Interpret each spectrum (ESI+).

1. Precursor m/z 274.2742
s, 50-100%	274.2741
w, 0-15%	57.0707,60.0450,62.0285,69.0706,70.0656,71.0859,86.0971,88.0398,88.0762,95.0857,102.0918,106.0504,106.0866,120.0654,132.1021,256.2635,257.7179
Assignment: The ion is C16H36NO2+. Class: Fatty Acyls. RT = 4.0 min.
Peak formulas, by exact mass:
  m/z 274.2741 precursor
  m/z 256.2635 C16H34NO+ (loss of H2O)
  m/z 95.0857 C7H11+
  m/z 71.0859 C5H11+
  m/z 69.0706 C5H9+
  m/z 57.0707 C4H9+

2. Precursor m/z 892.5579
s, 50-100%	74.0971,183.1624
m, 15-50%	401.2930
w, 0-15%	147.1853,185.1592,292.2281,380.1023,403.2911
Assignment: Unassigned. RT = 3.1 min

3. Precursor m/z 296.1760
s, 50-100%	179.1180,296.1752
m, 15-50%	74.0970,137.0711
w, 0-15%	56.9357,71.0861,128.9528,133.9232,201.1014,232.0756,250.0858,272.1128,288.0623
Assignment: C18H22N3O+; most likely C18H21N3O as [M+H]+. No structure assigned. Class: Indoles and derivatives. RT = 3.8 min.
Peak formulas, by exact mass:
  m/z 296.1752 precursor
  m/z 179.1180 C10H15N2O+
  m/z 137.0711 C7H9N2O+
  m/z 74.0970 C4H12N+
  m/z 71.0861 C5H11+
Structure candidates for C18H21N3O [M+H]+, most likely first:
  COc1nc(CC(C)C)cnc1Cc1c[nH]c2ccccc12, p=0.20
  Cc1nc(CC(C)C)c(=O)[nH]c1Cc1c[nH]c2ccccc12 (in silico), p=0.07
  CC(C)C(C)c1ncc(Cc2c[nH]c3ccccc23)[nH]c1=O (in silico), p=0.05
  none of these, p=0.68

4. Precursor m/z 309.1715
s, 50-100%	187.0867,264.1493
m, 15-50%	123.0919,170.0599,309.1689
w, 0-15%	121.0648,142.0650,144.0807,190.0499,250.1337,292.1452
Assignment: Tentative composition C18H21N4O+. RT = 2.8 min.
Peak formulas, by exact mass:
  m/z 309.1689 precursor
  m/z 292.1452 C18H18N3O+ (loss of NH3)
  m/z 264.1493 C17H18N3+ (loss of CH3NO)
  m/z 250.1337 C16H16N3+ (loss of C2H5NO)
  m/z 187.0867 C11H11N2O+
  m/z 170.0599 C11H8NO+
  m/z 144.0807 C10H10N+
  m/z 142.0650 C10H8N+
  m/z 123.0919 C7H11N2+
  m/z 121.0648 C8H9O+

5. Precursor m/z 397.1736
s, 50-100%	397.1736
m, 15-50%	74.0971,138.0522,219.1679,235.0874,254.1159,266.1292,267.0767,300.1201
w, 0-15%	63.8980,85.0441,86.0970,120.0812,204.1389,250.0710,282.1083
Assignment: C20H26N2NaO5+; most likely C20H26N2O5 as [M+Na]+. No structure assigned. Class: Carboxylic acids and derivatives. RT = 3.9 min.
Peak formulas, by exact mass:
  m/z 397.1736 precursor
  m/z 266.1292 C16H19NaO2+•
  m/z 254.1159 C14H17NNaO2+
  m/z 250.0710 C12H12NO5+
  m/z 204.1389 C13H18NO+
  m/z 138.0522 C5H9NNaO2+
  m/z 120.0812 C8H10N+
  m/z 86.0970 C5H12N+
  m/z 74.0971 C4H12N+
Structure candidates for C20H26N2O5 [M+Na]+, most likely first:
  CC(C)CC(=O)C(=O)NC(Cc1ccccc1)C(=O)N1CCCC1C(=O)O (in silico), p=0.07
  CCC(C)C(=O)C(=O)NC(Cc1ccccc1)C(=O)N1CCCC1C(=O)O (in silico), p=0.06
  none of these, p=0.87

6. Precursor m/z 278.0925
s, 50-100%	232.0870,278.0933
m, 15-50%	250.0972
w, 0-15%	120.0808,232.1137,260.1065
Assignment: The ion is C16H12N3O2+. RT = 3.3 min.
Peak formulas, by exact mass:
  m/z 278.0933 precursor
  m/z 250.0972 C15H12N3O+ (loss of CO)
  m/z 232.0870 C15H10N3+ (loss of CH2O2)
Structure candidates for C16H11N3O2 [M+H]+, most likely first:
  2-indolo[3,2-b]quinoxalin-6-ylacetic acid, O=C(O)Cn1c2ccccc2c2nc3ccccc3nc21, p=0.18
  2,6-dipyridin-2-ylpyridine-4-carboxylic acid, O=C(O)c1cc(-c2ccccn2)nc(-c2ccccn2)c1, p=0.11
  Indirubin-3'-monoxime, O=Nc1c(-c2c(O)[nH]c3ccccc23)[nH]c2ccccc12, p=0.03
  none of these, p=0.68

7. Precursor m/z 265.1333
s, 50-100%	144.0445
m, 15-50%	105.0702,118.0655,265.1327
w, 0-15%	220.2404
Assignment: C17H17N2O+; most likely C17H16N2O as [M+H]+. No structure assigned. Class: Indoles and derivatives. RT = 3.7 min.
Peak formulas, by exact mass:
  m/z 265.1327 precursor
  m/z 144.0445 C9H6NO+
  m/z 118.0655 C8H8N+
  m/z 105.0702 C8H9+

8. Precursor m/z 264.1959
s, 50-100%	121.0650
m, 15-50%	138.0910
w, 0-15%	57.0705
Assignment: C16H25NO2, seen as [M+H]+; assigned to N-[2-(4-hydroxyphenyl)ethyl]octanamide, CCCCCCCC(=O)NCCc1ccc(O)cc1. Class: Phenols. RT = 4.1 min.
Peak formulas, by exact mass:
  m/z 138.0910 C8H12NO+
  m/z 121.0650 C8H9O+
  m/z 57.0705 C4H9+
Structure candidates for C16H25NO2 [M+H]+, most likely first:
  N-[2-(4-hydroxyphenyl)ethyl]octanamide, CCCCCCCC(=O)NCCc1ccc(O)cc1, p=0.92
  none of these, p=0.08

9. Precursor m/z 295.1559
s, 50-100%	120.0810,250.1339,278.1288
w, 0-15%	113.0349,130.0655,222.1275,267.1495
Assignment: Formula only (level 4): C17H18N4O, [M+H]+. RT = 2.6 min.
Peak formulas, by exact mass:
  m/z 278.1288 C17H16N3O+ (loss of NH3)
  m/z 250.1339 C16H16N3+ (loss of CH3NO)
  m/z 222.1275 C16H16N+ (loss of CH3N3O)
  m/z 130.0655 C9H8N+
  m/z 120.0810 C8H10N+

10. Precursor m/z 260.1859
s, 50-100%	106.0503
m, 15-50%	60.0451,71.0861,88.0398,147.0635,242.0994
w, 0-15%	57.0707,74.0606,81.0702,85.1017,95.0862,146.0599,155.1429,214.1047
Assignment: The ion is C13H26NO4+. Class: Carboxylic acids and derivatives. RT = 3.7 min.
Peak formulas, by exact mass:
  m/z 155.1429 C10H19O+
  m/z 106.0503 C3H8NO3+
  m/z 95.0862 C7H11+
  m/z 88.0398 C3H6NO2+
  m/z 85.1017 C6H13+
  m/z 81.0702 C6H9+
  m/z 74.0606 C3H8NO+
  m/z 71.0861 C5H11+
  m/z 60.0451 C2H6NO+
  m/z 57.0707 C4H9+

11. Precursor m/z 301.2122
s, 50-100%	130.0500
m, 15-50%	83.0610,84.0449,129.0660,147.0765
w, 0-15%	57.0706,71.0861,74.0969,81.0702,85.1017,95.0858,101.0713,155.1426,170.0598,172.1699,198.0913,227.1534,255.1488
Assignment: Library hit: Gln-C10:0; C15H28N2O4; [M+H]+; CCCCCCCCCC(=O)NC(CCC(N)=O)C(=O)O. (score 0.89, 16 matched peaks). RT = 3.6 min.
Peak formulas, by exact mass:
  m/z 172.1699 C10H22NO+
  m/z 155.1426 C10H19O+
  m/z 147.0765 C5H11N2O3+
  m/z 130.0500 C5H8NO3+
  m/z 129.0660 C5H9N2O2+
  m/z 101.0713 C4H9N2O+
  m/z 95.0858 C7H11+
  m/z 85.1017 C6H13+
  m/z 84.0449 C4H6NO+
  m/z 83.0610 C4H7N2+
  m/z 81.0702 C6H9+
  m/z 71.0861 C5H11+
  m/z 57.0706 C4H9+

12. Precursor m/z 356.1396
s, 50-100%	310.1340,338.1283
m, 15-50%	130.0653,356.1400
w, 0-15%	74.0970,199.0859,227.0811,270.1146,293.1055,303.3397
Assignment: C22H18N3O2+; most likely C22H17N3O2 as [M+H]+. No structure assigned. RT = 3.0 min.
Peak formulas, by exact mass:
  m/z 356.1400 precursor
  m/z 310.1340 C21H16N3+ (loss of CH2O2)
  m/z 227.0811 C13H11N2O2+
  m/z 130.0653 C9H8N+

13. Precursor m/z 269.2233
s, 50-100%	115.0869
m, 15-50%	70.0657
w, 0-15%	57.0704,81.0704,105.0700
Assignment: Tentative composition C15H29N2O2+. RT = 4.0 min.
Peak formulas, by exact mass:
  m/z 115.0869 C5H11N2O+
  m/z 105.0700 C8H9+
  m/z 81.0704 C6H9+
  m/z 70.0657 C4H8N+
  m/z 57.0704 C4H9+

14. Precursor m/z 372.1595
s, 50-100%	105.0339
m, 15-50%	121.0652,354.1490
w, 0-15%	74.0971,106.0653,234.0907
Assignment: C24H22NO3+; most likely C24H21NO3 as [M+H]+. No structure assigned. RT = 4.2 min.
Peak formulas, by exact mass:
  m/z 354.1490 C24H20NO2+ (loss of H2O)
  m/z 121.0652 C8H9O+
  m/z 106.0653 C7H8N+
  m/z 105.0339 C7H5O+
  m/z 74.0971 C4H12N+
Structure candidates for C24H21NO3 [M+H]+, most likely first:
  3-hydroxy-3-phenacyl-1-(2-phenylethyl)indol-2-one, O=C(CC1(O)C(=O)N(CCc2ccccc2)c2ccccc21)c1ccccc1, p=0.19
  3-hydroxy-1-[(4-methylphenyl)methyl]-3-phenacylindol-2-one, Cc1ccc(CN2C(=O)C(O)(CC(=O)c3ccccc3)c3ccccc32)cc1, p=0.04
  O=C(C(C=NCCc1ccc(O)cc1)=C(O)c1ccccc1)c1ccccc1, p=0.03
  none of these, p=0.74

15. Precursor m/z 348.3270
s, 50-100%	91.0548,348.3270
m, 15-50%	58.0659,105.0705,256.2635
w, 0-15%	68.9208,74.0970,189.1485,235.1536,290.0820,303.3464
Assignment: C23H42NO+; most likely C23H42NO as [M]+. No structure assigned. Class: Benzene and substituted derivatives. RT = 4.2 min.
Peak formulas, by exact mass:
  m/z 348.3270 precursor
  m/z 256.2635 C16H34NO+ (loss of C7H8)
  m/z 105.0705 C8H9+
  m/z 91.0548 C7H7+
  m/z 74.0970 C4H12N+
  m/z 58.0659 C3H8N+
Structure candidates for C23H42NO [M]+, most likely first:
  C[N+](C)(CCCCCCCCCCCCCCO)Cc1ccccc1 (in silico), p=0.18
  none of these, p=0.82

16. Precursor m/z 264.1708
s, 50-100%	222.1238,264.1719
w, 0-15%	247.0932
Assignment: The ion is C14H22N3O2+. RT = 3.1 min.
Peak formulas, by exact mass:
  m/z 264.1719 precursor
  m/z 222.1238 C11H16N3O2+ (loss of C3H6)

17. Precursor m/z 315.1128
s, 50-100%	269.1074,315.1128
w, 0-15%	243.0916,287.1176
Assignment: C20H15N2O2+; most likely C20H14N2O2 as [M+H]+. No structure assigned. RT = 3.7 min.
Peak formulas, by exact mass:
  m/z 315.1128 precursor
  m/z 287.1176 C19H15N2O+ (loss of CO)
  m/z 269.1074 C19H13N2+ (loss of CH2O2)
  m/z 243.0916 C17H11N2+ (loss of C3H4O2)
Structure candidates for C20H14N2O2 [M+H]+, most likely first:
  O=C(O)c1cc2c([nH]c3ccccc32)c(C=Cc2ccccc2)n1, p=0.49
  C=C(c1ccccc1)c1nc(C(=O)O)cc2c1[nH]c1ccccc12, p=0.07
  none of these, p=0.44

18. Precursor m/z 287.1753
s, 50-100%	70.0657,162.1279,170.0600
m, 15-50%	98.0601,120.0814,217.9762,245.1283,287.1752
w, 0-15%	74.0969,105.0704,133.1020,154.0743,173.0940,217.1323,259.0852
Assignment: C17H23N2O2+; most likely C17H22N2O2 as [M+H]+. No structure assigned. Class: Carboxylic acids and derivatives. RT = 3.2 min.
Peak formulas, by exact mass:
  m/z 287.1752 precursor
  m/z 245.1283 C14H17N2O2+ (loss of C3H6)
  m/z 170.0600 C11H8NO+
  m/z 162.1279 C11H16N+
  m/z 133.1020 C10H13+
  m/z 120.0814 C8H10N+
  m/z 105.0704 C8H9+
  m/z 98.0601 C5H8NO+
  m/z 74.0969 C4H12N+
  m/z 70.0657 C4H8N+
Structure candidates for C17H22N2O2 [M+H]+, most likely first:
  CC(C)c1ccc(CC2N=C(O)C3CCCN3C2=O)cc1 (in silico), p=0.13
  none of these, p=0.87

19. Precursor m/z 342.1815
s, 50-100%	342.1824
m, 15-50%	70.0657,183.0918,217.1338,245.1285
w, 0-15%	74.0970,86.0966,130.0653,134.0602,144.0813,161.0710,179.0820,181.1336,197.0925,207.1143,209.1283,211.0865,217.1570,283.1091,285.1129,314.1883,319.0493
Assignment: C19H24N3O3+; most likely C19H23N3O3 as [M+H]+. No structure assigned. RT = 2.7 min.
Peak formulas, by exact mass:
  m/z 342.1824 precursor
  m/z 283.1091 C16H15N2O3+ (loss of C3H9N)
  m/z 245.1285 C14H17N2O2+ (loss of C5H7NO)
  m/z 217.1338 C13H17N2O+
  m/z 211.0865 C13H11N2O+
  m/z 209.1283 C11H17N2O2+
  m/z 197.0925 C9H13N2O3+
  m/z 183.0918 C12H11N2+
  m/z 181.1336 C10H17N2O+
  m/z 179.0820 C9H11N2O2+
  m/z 161.0710 C9H9N2O+
  m/z 144.0813 C10H10N+
  m/z 134.0602 C8H8NO+
  m/z 130.0653 C9H8N+
  m/z 86.0966 C5H12N+
  m/z 74.0970 C4H12N+
  m/z 70.0657 C4H8N+

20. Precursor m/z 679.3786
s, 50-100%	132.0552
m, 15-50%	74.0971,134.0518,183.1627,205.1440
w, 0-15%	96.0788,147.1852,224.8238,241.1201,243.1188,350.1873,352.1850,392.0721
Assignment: Unknown. RT = 3.9 min

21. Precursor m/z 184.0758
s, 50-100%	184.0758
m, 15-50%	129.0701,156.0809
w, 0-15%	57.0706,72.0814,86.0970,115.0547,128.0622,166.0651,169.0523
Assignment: The ion is C12H10NO+. RT = 3.3 min.
Peak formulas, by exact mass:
  m/z 184.0758 precursor
  m/z 169.0523 C11H7NO+•
  m/z 166.0651 C12H8N+ (loss of H2O)
  m/z 156.0809 C11H10N+ (loss of CO)
  m/z 129.0701 C10H9+ (loss of C2HNO)
  m/z 115.0547 C9H7+ (loss of C3H3NO)

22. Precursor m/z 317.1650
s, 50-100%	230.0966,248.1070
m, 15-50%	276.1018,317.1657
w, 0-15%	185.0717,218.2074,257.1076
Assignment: C21H21N2O+; most likely C21H20N2O as [M+H]+. No structure assigned. RT = 4.2 min.
Peak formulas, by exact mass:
  m/z 317.1657 precursor
  m/z 257.1076 C18H13N2+ (loss of C3H8O)
  m/z 248.1070 C17H14NO+ (loss of C4H7N)
  m/z 230.0966 C17H12N+ (loss of C4H9NO)
  m/z 185.0717 C11H9N2O+

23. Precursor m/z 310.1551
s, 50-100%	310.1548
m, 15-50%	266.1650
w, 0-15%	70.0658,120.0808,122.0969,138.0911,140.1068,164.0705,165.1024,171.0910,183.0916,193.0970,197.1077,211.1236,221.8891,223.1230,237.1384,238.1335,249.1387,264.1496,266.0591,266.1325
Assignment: C18H20N3O2+; most likely C18H19N3O2 as [M+H]+. No structure assigned. RT = 2.6 min.
Peak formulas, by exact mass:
  m/z 310.1548 precursor
  m/z 266.1650 C17H20N3+ (loss of CO2)
  m/z 264.1496 C17H18N3+ (loss of CH2O2)
  m/z 249.1387 C17H17N2+ (loss of CH3NO2)
  m/z 238.1335 C15H16N3+ (loss of C3H4O2)
  m/z 237.1384 C16H17N2+ (loss of C2H3NO2)
  m/z 223.1230 C15H15N2+ (loss of C3H5NO2)
  m/z 211.1236 C14H15N2+ (loss of C4H5NO2)
  m/z 197.1077 C13H13N2+
  m/z 193.0970 C10H13N2O2+
  m/z 183.0916 C12H11N2+
  m/z 165.1024 C9H13N2O+
  m/z 164.0705 C9H10NO2+
  m/z 140.1068 C8H14NO+
  m/z 138.0911 C8H12NO+
  m/z 122.0969 C8H12N+
  m/z 120.0808 C8H10N+
  m/z 70.0658 C4H8N+

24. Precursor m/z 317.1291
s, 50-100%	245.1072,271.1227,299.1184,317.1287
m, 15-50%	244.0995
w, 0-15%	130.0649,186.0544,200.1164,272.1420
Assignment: The ion is C20H17N2O2+. RT = 2.9 min.
Peak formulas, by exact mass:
  m/z 317.1287 precursor
  m/z 299.1184 C20H15N2O+ (loss of H2O)
  m/z 271.1227 C19H15N2+ (loss of CH2O2)
  m/z 245.1072 C17H13N2+ (loss of C3H4O2)
  m/z 244.0995 C17H12N2+•
  m/z 186.0544 C11H8NO2+
  m/z 130.0649 C9H8N+

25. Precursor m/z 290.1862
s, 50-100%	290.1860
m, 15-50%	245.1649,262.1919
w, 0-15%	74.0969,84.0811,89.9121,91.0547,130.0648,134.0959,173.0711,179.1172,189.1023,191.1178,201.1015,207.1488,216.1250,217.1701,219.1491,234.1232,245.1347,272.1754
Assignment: The ion is C16H24N3O2+. RT = 2.6 min.
Peak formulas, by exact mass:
  m/z 290.1860 precursor
  m/z 272.1754 C16H22N3O+ (loss of H2O)
  m/z 262.1919 C15H24N3O+ (loss of CO)
  m/z 245.1649 C15H21N2O+ (loss of CH3NO)
  m/z 234.1232 C12H16N3O2+ (loss of C4H8)
  m/z 219.1491 C13H19N2O+ (loss of C3H5NO)
  m/z 217.1701 C14H21N2+ (loss of C2H3NO2)
  m/z 207.1488 C12H19N2O+ (loss of C4H5NO)
  m/z 191.1178 C11H15N2O+ (loss of C5H9NO)
  m/z 189.1023 C11H13N2O+
  m/z 173.0711 C10H9N2O+
  m/z 134.0959 C9H12N+
  m/z 130.0648 C9H8N+
  m/z 91.0547 C7H7+
  m/z 84.0811 C5H10N+
  m/z 74.0969 C4H12N+

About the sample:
Sample origin: Bacillus subtilis
Sample metadata: treatment: sulfamethoxazole
Project: ChemProp2-Xenobiotic Metabolism
